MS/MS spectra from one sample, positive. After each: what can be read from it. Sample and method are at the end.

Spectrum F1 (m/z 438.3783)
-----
89.060,100.0
133.086,67.5
239.149,42.6 [C10H23O6+]
421.352,31.7
85.102,25.8 [C6H13+]
177.112,12.1
105.034,6.4 [C7H5O+]
133.065,5.9 [C9H9O+]
117.091,5.5 [C6H13O2+]
151.096,5.2 [C6H15O4+]
271.205,4.1
-----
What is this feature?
Likely formula C23H48O6 ([M+NH4]+, ion C23H52NO6+). Likely class: Organooxygen compounds. Retention time: 654 s.
Structure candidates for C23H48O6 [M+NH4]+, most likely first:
2-[2-[2-[2-(2-tridecoxyethoxy)ethoxy]ethoxy]ethoxy]ethanol, CCCCCCCCCCCCCOCCOCCOCCOCCOCCO, p=30%
none of these, p=70%

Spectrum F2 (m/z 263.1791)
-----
119.086,100.0 [C9H11+]
157.101,67.4 [C12H13+]
129.070,42.4 [C10H9+]
263.180,28.8 [precursor]
91.055,7.3 [C7H7+]
-----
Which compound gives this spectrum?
Precursor ion composition C20H23+; no structure assigned. Retention time: 682 s.

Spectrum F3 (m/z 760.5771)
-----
89.060,100.0 [C4H9O2+]
133.086,48.8 [C6H13O3+]
85.102,19.1 [C6H13+]
87.045,15.3 [C4H7O2+]
177.112,13.3 [C8H17O4+]
117.091,10.6 [C6H13O2+]
97.102,5.6 [C7H13+]
-----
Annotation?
Likely formula C38H78O13 ([M+NH4]+, ion C38H82NO13+). Retention time: 669 s.
Structure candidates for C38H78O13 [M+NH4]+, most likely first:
CCCCCCCCCCCCCCOCCOCCOCCOCCOCCOCCOCCOCCOCCOCCOCCOCCO, p=30%
none of these, p=70%

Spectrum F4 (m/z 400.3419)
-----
116.071,100.0 [C5H10NO2+]
134.081,16.9 [C5H12NO3+]
106.087,10.0 [C4H12NO2+]
-----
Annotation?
The ion is C23H46NO4+. Retention time: 692 s.

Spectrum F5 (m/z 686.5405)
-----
103.076,100.0 [C5H11O2+]
89.060,60.2 [C4H9O2+]
147.102,32.0 [C7H15O3+]
85.102,24.1 [C6H13+]
686.541,22.7 [precursor]
133.086,19.8 [C6H13O3+]
117.091,11.8 [C6H13O2+]
97.102,8.1 [C7H13+]
177.112,7.5 [C8H17O4+]
83.086,5.9 [C6H11+]
285.279,5.1 [C18H37O2+]
87.045,5.0 [C4H7O2+]
-----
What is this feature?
Likely formula C35H72O11 ([M+NH4]+, ion C35H76NO11+). Likely class: Organooxygen compounds. Retention time: 686 s.
Structure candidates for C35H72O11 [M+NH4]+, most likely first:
CCCCCCCCCCCCCCOCCOCCOCCOCCOCCOCCOCCOCCOCCOCCOC (in silico), p=11%
none of these, p=89%

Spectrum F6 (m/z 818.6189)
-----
103.076,100.0 [C5H11O2+]
89.060,62.2 [C4H9O2+]
147.102,28.7 [C7H15O3+]
85.102,24.6 [C6H13+]
133.086,19.1 [C6H13O3+]
117.091,16.0 [C6H13O2+]
818.619,11.8 [precursor]
87.045,9.0 [C4H7O2+]
177.112,8.2 [C8H17O4+]
97.102,6.7 [C7H13+]
83.086,5.6 [C6H11+]
285.279,4.2
-----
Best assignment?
Likely formula C41H84O14 ([M+NH4]+, ion C41H88NO14+). Likely class: Organooxygen compounds. Retention time: 682 s.
Structure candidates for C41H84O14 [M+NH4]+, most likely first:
CCCCCCCCCCCCCCOCCOCCOCCOCCOCCOCCOCCOCCOCCOCCOCCOCCOCCOC (in silico), p=13%
none of these, p=87%

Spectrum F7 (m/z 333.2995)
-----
85.102,100.0 [C6H13+]
89.060,76.9
151.097,43.3 [C6H15O4+]
133.065,26.1
133.086,18.3
117.091,9.5 [C6H13O2+]
91.055,6.8 [C7H7+]
83.086,6.7 [C6H11+]
133.102,6.1 [C10H13+]
269.933,5.7
119.086,5.3 [C9H11+]
81.877,4.5
134.106,4.4
-----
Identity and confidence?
The ion is C19H41O4+. Likely class: Organooxygen compounds. Retention time: 664 s.

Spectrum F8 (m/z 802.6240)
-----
103.076,100.0 [C5H11O2+]
89.060,58.2 [C4H9O2+]
147.102,25.8 [C7H15O3+]
85.102,23.4 [C6H13+]
133.086,16.3 [C6H13O3+]
117.091,15.0 [C6H13O2+]
802.623,13.5 [precursor]
97.102,9.0 [C7H13+]
87.045,6.4 [C4H7O2+]
83.086,6.3 [C6H11+]
177.112,6.2 [C8H17O4+]
-----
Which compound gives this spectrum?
Likely formula C41H84O13 ([M+NH4]+, ion C41H88NO13+). Retention time: 715 s.
Structure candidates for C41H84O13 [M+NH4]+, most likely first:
CCCCCCCCCCCCCCCCOCCOCCOCCOCCOCCOCCOCCOCCOCCOCCOCCOCCOC, p=43%
none of these, p=57%

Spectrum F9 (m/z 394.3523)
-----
89.060,100.0
195.123,68.2 [C8H19O5+]
133.086,54.5
377.326,44.4
85.102,26.4 [C6H13+]
177.112,11.8
151.096,9.2 [C6H15O4+]
107.071,6.8 [C4H11O3+]
-----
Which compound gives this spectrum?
Likely formula C21H44O5 ([M+NH4]+, ion C21H48NO5+). Retention time: 653 s.
Structure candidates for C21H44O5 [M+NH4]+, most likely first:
2-[2-[2-(2-tridecoxyethoxy)ethoxy]ethoxy]ethanol, CCCCCCCCCCCCCOCCOCCOCCOCCO, p=13%
2-[2-[2-(2-tridecan-7-yloxyethoxy)ethoxy]ethoxy]ethanol, CCCCCCC(CCCCCC)OCCOCCOCCOCCO, p=6%
CCCCCCCCCCCC(C)OCCOCCOCCOCCO (in silico), p=4%
none of these, p=77%

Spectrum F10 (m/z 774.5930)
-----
103.076,100.0 [C5H11O2+]
89.060,59.1 [C4H9O2+]
147.102,32.3 [C7H15O3+]
85.102,21.9 [C6H13+]
133.086,20.3 [C6H13O3+]
774.594,17.0 [precursor]
117.091,15.1 [C6H13O2+]
177.112,8.4 [C8H17O4+]
97.102,7.6 [C7H13+]
87.045,7.5 [C4H7O2+]
83.086,6.0 [C6H11+]
285.279,4.9 [C18H37O2+]
111.117,4.5 [C8H15+]
-----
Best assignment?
Likely formula C39H80O13 ([M+NH4]+, ion C39H84NO13+). Retention time: 683 s.
Structure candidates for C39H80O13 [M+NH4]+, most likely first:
CCCCCCCCCCCCCCOCCOCCOCCOCCOCCOCCOCCOCCOCCOCCOCCOCCOC (in silico), p=13%
none of these, p=87%

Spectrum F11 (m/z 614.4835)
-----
103.076,100.0 [C5H11O2+]
89.060,68.6 [C4H9O2+]
147.102,30.3 [C7H15O3+]
133.086,25.9 [C6H13O3+]
85.102,25.1 [C6H13+]
614.484,23.9 [precursor]
117.091,11.1 [C6H13O2+]
105.034,10.4 [C7H5O+]
177.112,7.8 [C8H17O4+]
257.248,7.0 [C16H33O2+]
87.045,6.5 [C4H7O2+]
133.065,5.7 [C9H9O+]
97.102,5.7 [C7H13+]
157.101,5.4 [C12H13+]
119.086,5.4 [C9H11+]
-----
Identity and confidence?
Likely formula C31H64O10 ([M+NH4]+, ion C31H68NO10+). Likely class: Organooxygen compounds. Retention time: 665 s.
Structure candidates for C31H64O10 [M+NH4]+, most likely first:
CCCCCCCCCCCCOCCOCCOCCOCCOCCOCCOCCOCCOCCOC, p=53%
none of these, p=47%

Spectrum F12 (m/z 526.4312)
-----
103.076,100.0 [C5H11O2+]
89.060,58.5
147.102,32.8 [C7H15O3+]
85.102,24.2 [C6H13+]
526.431,22.7 [precursor]
133.086,21.0
257.247,8.2 [C16H33O2+]
341.217,7.6 [C15H33O8+]
117.091,7.5 [C6H13O2+]
117.070,7.0 [C9H9+]
177.112,6.3
97.102,5.9 [C7H13+]
105.034,4.3 [C7H5O+]
111.117,4.2 [C8H15+]
509.406,4.1 [C27H57O8+ (loss of NH3)]
-----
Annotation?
Likely formula C27H56O8 ([M+NH4]+, ion C27H60NO8+). Likely class: Organooxygen compounds. Retention time: 665 s.
Structure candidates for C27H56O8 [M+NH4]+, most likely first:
CCCCCCCCCCCCOCCOCCOCCOCCOCCOCCOCCOC, p=43%
none of these, p=57%

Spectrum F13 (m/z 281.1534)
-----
133.065,100.0 [C9H9O+]
281.154,21.9 [precursor]
175.075,15.1 [C11H11O2+]
-----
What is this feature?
Likely formula C19H20O2 ([M+H]+, ion C19H21O2+). Retention time: 673 s.

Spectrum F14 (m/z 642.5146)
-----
103.076,100.0 [C5H11O2+]
89.060,57.3 [C4H9O2+]
147.102,32.4 [C7H15O3+]
642.515,29.5 [precursor]
85.102,22.2 [C6H13+]
133.086,19.8 [C6H13O3+]
117.091,10.6 [C6H13O2+]
97.102,7.6 [C7H13+]
177.112,7.2 [C8H17O4+]
285.279,7.0
83.086,5.8 [C6H11+]
87.045,4.6 [C4H7O2+]
329.304,4.3
111.117,4.2 [C8H15+]
-----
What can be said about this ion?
Likely formula C33H68O10 ([M+NH4]+, ion C33H72NO10+). Retention time: 688 s.
Structure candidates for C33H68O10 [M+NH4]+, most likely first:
CCCCCCCCCCCCCCOCCOCCOCCOCCOCCOCCOCCOCCOCCOC (in silico), p=13%
none of these, p=87%

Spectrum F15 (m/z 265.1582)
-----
265.159,100.0 [precursor]
159.080,91.2 [C11H11O+]
131.086,43.7 [C10H11+]
133.065,19.4 [C9H9O+]
141.070,19.3 [C11H9+]
105.034,9.2 [C7H5O+]
91.055,8.5 [C7H7+]
247.148,5.5
119.085,4.9 [C9H11+]
237.164,4.3 [C18H21+ (loss of CO)]
129.070,4.3 [C10H9+]
131.049,3.7 [C9H7O+]
-----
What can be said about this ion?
The ion is C19H21O+. Retention time: 661 s.

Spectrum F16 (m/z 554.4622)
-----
103.076,100.0 [C5H11O2+]
89.060,55.1
147.102,38.5 [C7H15O3+]
554.463,27.0 [precursor]
133.086,22.3
85.102,21.9 [C6H13+]
341.217,8.3 [C15H33O8+]
285.279,8.2
177.112,8.0
97.102,7.4 [C7H13+]
117.091,6.9 [C6H13O2+]
83.086,5.6 [C6H11+]
329.304,4.4
111.117,4.3 [C8H15+]
-----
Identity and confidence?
Likely formula C29H60O8 ([M+NH4]+, ion C29H64NO8+). Retention time: 690 s.
Structure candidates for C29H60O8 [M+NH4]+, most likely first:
CCCCCCCCCCCCCCOCCOCCOCCOCCOCCOCCOCCOC (in silico), p=19%
CCCCCCCCCCCCCCOCC(C)OCCOCCOCCOCCOCCOCCO, p=4%
none of these, p=77%

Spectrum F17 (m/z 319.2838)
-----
89.060,100.0
151.097,34.7 [C6H15O4+]
85.102,34.7 [C6H13+]
133.086,19.3
133.065,18.4
213.091,6.2
107.071,5.9 [C4H11O3+]
-----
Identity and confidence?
Level 3: C18H38O4 | [M+H]+ | Triethylene Glycol Monododecyl Ether or isomer | CCCCCCCCCCCCOCCOCCOCCO Chain, branch and double-bond positions are not determined. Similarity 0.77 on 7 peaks. Retention time: 651 s.

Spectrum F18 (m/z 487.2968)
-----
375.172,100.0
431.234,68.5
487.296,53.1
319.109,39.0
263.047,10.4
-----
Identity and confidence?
No confident match or formula. Retention time: 670 s.

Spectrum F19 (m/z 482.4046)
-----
89.060,100.0
133.086,62.9
85.102,24.7 [C6H13+]
465.379,23.5 [C25H53O7+ (loss of NH3)]
283.175,22.1 [C12H27O7+]
177.112,16.7
105.034,10.9 [C7H5O+]
133.065,5.8 [C9H9O+]
117.091,5.7 [C6H13O2+]
-----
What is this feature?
Likely formula C25H52O7 ([M+NH4]+, ion C25H56NO7+). Retention time: 653 s.
Structure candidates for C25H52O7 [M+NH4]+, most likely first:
CCCCCCCCCCCCCOCCOCCOCCOCCOCCOCCO, p=30%
CC(C)CCCCCCCCCCOCCOCCOCCOCCOCCOCCO, p=9%
none of these, p=61%

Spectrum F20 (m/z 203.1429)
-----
147.080,100.0 [C10H11O+ (loss of C4H8)]
203.143,67.9 [precursor]
161.096,47.1 [C11H13O+ (loss of C3H6)]
162.087,8.2
161.082,6.0
-----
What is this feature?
The ion is C14H19O+. Retention time: 697 s.

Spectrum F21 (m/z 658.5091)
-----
103.076,100.0 [C5H11O2+]
89.060,60.3 [C4H9O2+]
147.102,31.1 [C7H15O3+]
85.102,22.6 [C6H13+]
658.510,22.3 [precursor]
133.086,19.8 [C6H13O3+]
117.091,13.6 [C6H13O2+]
177.112,7.4 [C8H17O4+]
97.102,5.9 [C7H13+]
257.248,5.8 [C16H33O2+]
87.045,5.6 [C4H7O2+]
117.070,4.4 [C9H9+]
111.117,4.1 [C8H15+]
-----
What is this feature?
Likely formula C33H68O11 ([M+NH4]+, ion C33H72NO11+). Retention time: 661 s.
Structure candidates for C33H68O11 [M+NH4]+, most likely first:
CCCCCCCCCCCCOCCOCCOCCOCCOCCOCCOCCOCCOCCOCCOC, p=50%
CCCCCCCCCCCCOCCOCCCOCCOCCOCCOCCOCCOCCOCCOCCO, p=7%
CCCCCCCCCCCCOCCOCCOCCOCCOCCOCCOCCOCCOCCOCCCO, p=3%
none of these, p=40%

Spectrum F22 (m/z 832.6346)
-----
89.060,100.0 [C4H9O2+]
133.086,49.2 [C6H13O3+]
85.102,17.2 [C6H13+]
87.045,17.2 [C4H7O2+]
177.112,10.4 [C8H17O4+]
117.091,10.3 [C6H13O2+]
97.102,8.0 [C7H13+]
111.117,4.1 [C8H15+]
-----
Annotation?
Likely formula C42H86O14 ([M+NH4]+, ion C42H90NO14+). Retention time: 698 s.
Structure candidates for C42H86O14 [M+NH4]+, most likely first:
CCCCCCCCCCCCCCCCOCCOCCOCCOCCOCCOCCOCCOCCOCCOCCOCCOCCOCCO, p=30%
none of these, p=70%

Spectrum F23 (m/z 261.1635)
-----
233.132,100.0 [C18H17+ (loss of C2H4)]
261.164,75.7 [precursor]
155.085,54.0 [C12H11+]
117.070,43.9 [C9H9+]
119.086,34.0 [C9H11+]
204.093,27.9 [C16H12+•]
157.101,15.6 [C12H13+]
129.070,15.5 [C10H9+]
232.124,15.3 [C18H16+•]
219.117,10.8 [C17H15+ (loss of C3H6)]
205.101,6.6 [C16H13+ (loss of C4H8)]
105.070,5.4 [C8H9+]
91.055,4.8 [C7H7+]
-----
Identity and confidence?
The ion is C20H21+. Retention time: 675 s.

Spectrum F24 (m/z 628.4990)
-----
89.060,100.0 [C4H9O2+]
133.086,51.5 [C6H13O3+]
85.102,17.6 [C6H13+]
177.112,13.6 [C8H17O4+]
87.045,7.3 [C4H7O2+]
117.091,7.1 [C6H13O2+]
97.102,5.0 [C7H13+]
611.472,4.9
83.086,4.8 [C6H11+]
285.279,4.3 [C18H37O2+]
-----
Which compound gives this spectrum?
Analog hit: Polidocanol | CCCCCCCCCCCCOCCOCCOCCOCCOCCOCCOCCOCCOCCO | [M+NH4]+ | delta +28.0313 | +C2H4. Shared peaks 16, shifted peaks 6. That gives C32H66O10 ([M+NH4]+). Reads as C2H4 more (chain two carbons longer, or two methyls). The scaffold is a hypothesis. Retention time: 671 s.

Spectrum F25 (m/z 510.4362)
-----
103.076,100.0 [C5H11O2+]
89.060,59.4
147.102,30.8 [C7H15O3+]
133.086,22.5
85.102,20.2 [C6H13+]
510.437,16.0 [precursor]
297.190,11.2
177.112,6.7
97.102,6.5 [C7H13+]
285.279,6.0
117.091,4.9 [C6H13O2+]
493.411,4.6 [C27H57O7+ (loss of NH3)]
111.117,4.3 [C8H15+]
-----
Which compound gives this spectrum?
Likely formula C27H56O7 ([M+NH4]+, ion C27H60NO7+). Likely class: Organooxygen compounds. Retention time: 692 s.
Structure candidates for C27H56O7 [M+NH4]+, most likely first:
CCCCCCCCCCCCCCOCCOCCOCCOCCOCCOCCOC (in silico), p=18%
none of these, p=82%

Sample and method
Source given for the study: environmental samples
Mass spectrometer: Q Exactive
Preparation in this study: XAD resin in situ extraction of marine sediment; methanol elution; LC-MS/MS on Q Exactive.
Material: marine sediment
Extract: XAD resin in situ extraction
Study: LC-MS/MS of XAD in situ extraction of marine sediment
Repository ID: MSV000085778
